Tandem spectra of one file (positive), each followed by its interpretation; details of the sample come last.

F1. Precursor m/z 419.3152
57.0693[100] = C4H9+
65.0376[26] = C5H5+
71.0855[33] = C5H11+
93.0338[18] = C6H5O+
121.0280[51] = C7H5O2+
149.0221[87]
150.0264[20]
168.0931[3]
200.1454[11]
-> [M+H]+ of Diisononyl phthalate (C26H42O4); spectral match. CC(C)CCCCCCOC(=O)c1ccccc1C(=O)OCCCCCCC(C)C Stereochemistry is not determined. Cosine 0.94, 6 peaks. It comes off at 10.3 min.

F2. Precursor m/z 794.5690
125.0009[5]
165.1257[9]
184.0727[100]
185.0739[6]
195.1223[4]
227.1087[3]
253.1939[7]
257.0799[10] = C15H13O4+
297.1668[7]
375.3023[7]
443.2211[11] = C22H36O7P+
468.2179[5]
493.2831[4]
504.3193[4]
777.6326[4]
778.5618[6]
779.5842[3]
794.5682[47] = precursor
-> Composition C45H81NO8P+; not identified further. (p = 0.99). It comes off at 10.3 min.

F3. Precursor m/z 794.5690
60.0816[10] = C3H10N+
67.0530[5]
69.0325[5] = C4H5O+
69.0689[6] = C5H9+
71.0720[8]
81.0684[4]
86.0958[5] = C5H12N+
93.0702[11] = C7H9+
104.1065[3]
124.9997[15] = C2H6O4P+
135.1181[4]
157.0638[9] = C11H9O+
166.0628[8] = C5H13NO3P+
184.0722[100]
203.1043[6]
234.2166[9]
237.1624[7]
375.1578[4]
-> Composition C45H81NO8P+; not identified further. (p = 0.99). It comes off at 10.4 min.

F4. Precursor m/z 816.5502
86.0954[58] = C5H12N+
99.0445[80] = C5H7O2+
107.0835[54]
111.1143[64]
133.1000[80]
147.9829[67]
171.1208[34]
175.1090[40] = C10H16NaO+
193.1583[47] = C13H21O+
199.1483[27] = C15H19+
237.1590[29]
513.3417[29]
633.4851[100]
634.4911[86] = C36H70NNaO4P+ (C9H10O4 lost)
676.4597[38] = C43H65O4P+•
706.4678[38]
757.4645[87]
757.5145[30]
-> Ion formula probably C45H80NNaO8P+. It comes off at 10.4 min.

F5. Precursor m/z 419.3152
55.0543[12]
57.0694[100] = C4H9+
65.0392[10] = C5H5+
69.0709[14]
71.0859[60] = C5H11+
85.1002[5] = C6H13+
125.0900[14]
147.1555[3]
149.0225[87] = C8H5O3+
150.0233[3]
220.0825[9]
224.1394[20]
254.8290[3]
367.2971[2]
-> [M+H]+ of Diisononyl phthalate (C26H42O4); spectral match. CC(C)CCCCCCOC(=O)c1ccccc1C(=O)OCCCCCCC(C)C Isomers are not excluded. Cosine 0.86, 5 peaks. It comes off at 10.4 min.

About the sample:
Organism or sample type: Tunicata
MS platform: 6545 Q-TOF LC/MS
Preparation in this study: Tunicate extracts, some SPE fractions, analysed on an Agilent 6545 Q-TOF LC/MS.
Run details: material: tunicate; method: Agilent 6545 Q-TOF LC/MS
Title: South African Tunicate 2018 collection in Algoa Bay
